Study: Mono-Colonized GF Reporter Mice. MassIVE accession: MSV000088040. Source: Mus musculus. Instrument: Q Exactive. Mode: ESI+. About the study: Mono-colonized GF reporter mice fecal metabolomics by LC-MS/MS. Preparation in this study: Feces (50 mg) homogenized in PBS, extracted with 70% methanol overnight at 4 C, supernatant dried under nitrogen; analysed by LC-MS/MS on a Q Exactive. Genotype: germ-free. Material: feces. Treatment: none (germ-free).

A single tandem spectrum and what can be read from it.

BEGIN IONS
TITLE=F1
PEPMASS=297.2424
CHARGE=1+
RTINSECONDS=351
67.055 40 C5H7+
69.070 66 C5H9+
80.948 61
81.070 57 C6H9+
83.086 38 C6H11+
90.977 40
93.070 32 C7H9+
95.086 65 C7H11+
107.086 34 C8H11+
121.101 32 C9H13+
135.117 38 C10H15+
153.127 56 C10H17O+
183.138 100 C11H19O2+
279.232 60 C18H31O2+ (loss of H2O)
END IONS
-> Composition C18H33O3+; not identified further.
